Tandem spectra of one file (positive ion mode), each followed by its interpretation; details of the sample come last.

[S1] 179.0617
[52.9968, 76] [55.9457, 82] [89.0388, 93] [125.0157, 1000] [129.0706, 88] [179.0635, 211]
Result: Ion formula C11H12Cl+; adduct and structure open. Class: Benzene and substituted derivatives. Observed at 26.6 min. Collision energy 53.
Peak formulas, by exact mass: 89.0388 = C7H5+ loss of C4H7Cl | 125.0157 = C7H6Cl+ loss of C4H6 | 129.0706 = C10H9+ loss of CH3Cl | 179.0635 = C11H12Cl+ precursor

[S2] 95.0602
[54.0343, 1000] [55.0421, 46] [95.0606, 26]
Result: Ion formula C5H7N2+; adduct and structure open. Observed at 26.7 min. Collision energy 53.
Peak formulas, by exact mass: 54.0343 = C3H4N+ loss of C2H3N | 95.0606 = C5H7N2+ precursor

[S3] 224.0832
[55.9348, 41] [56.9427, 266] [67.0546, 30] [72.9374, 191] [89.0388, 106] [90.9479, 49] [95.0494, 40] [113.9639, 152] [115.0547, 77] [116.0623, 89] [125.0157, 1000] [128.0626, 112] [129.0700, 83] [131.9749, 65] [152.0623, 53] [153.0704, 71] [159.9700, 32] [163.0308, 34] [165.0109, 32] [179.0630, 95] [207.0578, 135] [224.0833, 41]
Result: Ion formula C12H15ClNO+; adduct and structure open. Observed at 26.7 min. Collision energy 53.
Peak formulas, by exact mass: 89.0388 = C7H5+ loss of C5H10ClNO | 95.0494 = C6H7O+ loss of C6H8ClN | 115.0547 = C9H7+ loss of C3H8ClNO | 125.0157 = C7H6Cl+ loss of C5H9NO | 128.0626 = C10H8+• | 129.0700 = C10H9+ loss of C2H6ClNO | 179.0630 = C11H12Cl+ loss of CH3NO | 207.0578 = C12H12ClO+ loss of NH3 | 224.0833 = C12H15ClNO+ precursor

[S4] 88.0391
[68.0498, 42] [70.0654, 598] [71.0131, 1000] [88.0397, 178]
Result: Ion formula C3H6NO2+; adduct and structure open. Observed at 26.8 min. Collision energy 53.
Peak formulas, by exact mass: 71.0131 = C3H3O2+ loss of NH3 | 88.0397 = C3H6NO2+ precursor

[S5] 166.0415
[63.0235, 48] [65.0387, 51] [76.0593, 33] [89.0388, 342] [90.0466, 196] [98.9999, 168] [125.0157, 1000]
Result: Ion formula C9H9ClN+; adduct and structure open. Class: Benzene and substituted derivatives. Observed at 26.8 min. Collision energy 53.
Peak formulas, by exact mass: 63.0235 = C5H3+ loss of C4H6ClN | 65.0387 = C5H5+ loss of C4H4ClN | 89.0388 = C7H5+ loss of C2H4ClN | 90.0466 = C7H6+• | 98.9999 = C5H4Cl+ loss of C4H5N | 125.0157 = C7H6Cl+ loss of C2H3N

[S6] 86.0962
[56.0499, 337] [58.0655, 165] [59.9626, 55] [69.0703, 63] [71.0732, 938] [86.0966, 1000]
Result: Ion formula C5H12N+; adduct and structure open. Class: Organonitrogen compounds. Observed at 26.8 min. Collision energy 53.
Peak formulas, by exact mass: 56.0499 = C3H6N+ loss of C2H6 | 58.0655 = C3H8N+ loss of C2H4 | 69.0703 = C5H9+ loss of NH3 | 86.0966 = C5H12N+ precursor

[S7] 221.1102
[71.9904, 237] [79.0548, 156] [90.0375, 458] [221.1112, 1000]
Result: C12H16N2S, seen as [M+H]+; assigned to Xylazine, Cc1cccc(C)c1NC1=NCCCS1. Class: Benzene and substituted derivatives. Observed at 26.9 min. Collision energy 53.
Chance of each structure for C12H16N2S [M+H]+: Xylazine, Cc1cccc(C)c1NC1=NCCCS1: 93% | none of these: 7%
Peak formulas, by exact mass: 71.9904 = C2H2NS+ loss of C10H15N | 79.0548 = C6H7+ loss of C6H10N2S | 90.0375 = C3H8NS+ loss of C9H9N | 221.1112 = C12H17N2S+ precursor

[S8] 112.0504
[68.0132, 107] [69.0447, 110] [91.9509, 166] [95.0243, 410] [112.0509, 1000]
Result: Likely formula C4H5N3O ([M+H]+, ion C4H6N3O+). Observed at 26.9 min. Collision energy 53.
Chance of each structure for C4H5N3O [M+H]+: Cytosine, N=c1ccnc(O)[nH]1: 34% | none of these: 66%
Peak formulas, by exact mass: 68.0132 = C3H2NO+ loss of CH4N2 | 69.0447 = C3H5N2+ loss of HNCO | 95.0243 = C4H3N2O+ loss of NH3 | 112.0509 = C4H6N3O+ precursor

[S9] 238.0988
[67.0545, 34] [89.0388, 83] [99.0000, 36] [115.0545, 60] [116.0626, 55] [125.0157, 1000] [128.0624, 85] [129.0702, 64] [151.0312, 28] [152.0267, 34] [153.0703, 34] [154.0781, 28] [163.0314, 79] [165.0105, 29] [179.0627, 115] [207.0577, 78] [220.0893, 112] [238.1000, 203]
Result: Level 2: Ketamine | C13H16ClNO | [M+H]+ | C1CCCC(NC)(c2ccccc2Cl)C1=O. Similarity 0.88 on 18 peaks. Observed at 26.9 min. Collision energy 53.
Peak formulas, by exact mass: 67.0545 = C5H7+ loss of C8H10ClNO | 115.0545 = C9H7+ loss of C4H10ClNO | 125.0157 = C7H6Cl+ chlorobenzyl | 129.0702 = C10H9+ loss of C3H8ClNO | 151.0312 = C9H8Cl+ loss of C4H9NO | 152.0267 = C8H7ClN+ loss of C5H10O | 163.0314 = C10H8Cl+ loss of C3H9NO | 165.0105 = C9H6ClO+ loss of C4H11N | 179.0627 = C11H12Cl+ loss of C2H5NO | 207.0577 = C12H12ClO+ loss of CH5N | 220.0893 = C13H15ClN+ loss of H2O | 238.1000 = C13H17ClNO+ precursor

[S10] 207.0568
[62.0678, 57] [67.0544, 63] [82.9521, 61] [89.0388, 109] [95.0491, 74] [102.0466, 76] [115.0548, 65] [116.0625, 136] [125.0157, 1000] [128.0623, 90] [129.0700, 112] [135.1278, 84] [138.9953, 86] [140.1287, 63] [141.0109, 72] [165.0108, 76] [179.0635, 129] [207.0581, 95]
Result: Ion formula C12H12ClO+; adduct and structure open. Observed at 26.9 min. Collision energy 53.
Peak formulas, by exact mass: 67.0544 = C5H7+ loss of C7H5ClO | 89.0388 = C7H5+ loss of C5H7ClO | 95.0491 = C6H7O+ loss of C6H5Cl | 115.0548 = C9H7+ loss of C3H5ClO | 116.0625 = C9H8+• | 125.0157 = C7H6Cl+ loss of C5H6O | 129.0700 = C10H9+ loss of C2H3ClO | 138.9953 = C7H4ClO+ loss of C5H8 | 141.0109 = C7H6ClO+ loss of C5H6 | 165.0108 = C9H6ClO+ loss of C3H6 | 179.0635 = C11H12Cl+ loss of CO | 207.0581 = C12H12ClO+ precursor

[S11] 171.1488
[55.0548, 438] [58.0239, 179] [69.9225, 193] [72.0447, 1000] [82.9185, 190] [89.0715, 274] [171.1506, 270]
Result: Likely formula C9H18N2O ([M+H]+, ion C9H19N2O+). Observed at 26.9 min. Collision energy 53.
Chance of each structure for C9H18N2O [M+H]+: 3-Cyclohexyl-1,1-dimethylurea, CN(C)C(=O)NC1CCCCC1: 32% | N,N,4,4,6-pentamethyl-5,6-dihydro-1,3-oxazin-2-amine, CC1CC(C)(C)N=C(N(C)C)O1: 5% | none of these: 63%
Peak formulas, by exact mass: 55.0548 = C4H7+ loss of C5H12N2O | 72.0447 = C3H6NO+ loss of C6H13N | 89.0715 = C3H9N2O+ loss of C6H10 | 171.1506 = C9H19N2O+ precursor

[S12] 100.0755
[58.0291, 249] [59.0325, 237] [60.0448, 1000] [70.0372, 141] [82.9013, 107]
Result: Ion formula C5H10NO+; adduct and structure open. Observed at 26.9 min. Collision energy 53.
Peak formulas, by exact mass: 58.0291 = C2H4NO+ loss of C3H6 | 60.0448 = C2H6NO+ loss of C3H4

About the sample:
Organism: Rattus norvegicus
MS platform: Thermo Q Exactive Orbitrap
Health: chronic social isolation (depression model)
Material: serum
Treatment: vehicle (saline)
Time: 3 weeks treatment
Sample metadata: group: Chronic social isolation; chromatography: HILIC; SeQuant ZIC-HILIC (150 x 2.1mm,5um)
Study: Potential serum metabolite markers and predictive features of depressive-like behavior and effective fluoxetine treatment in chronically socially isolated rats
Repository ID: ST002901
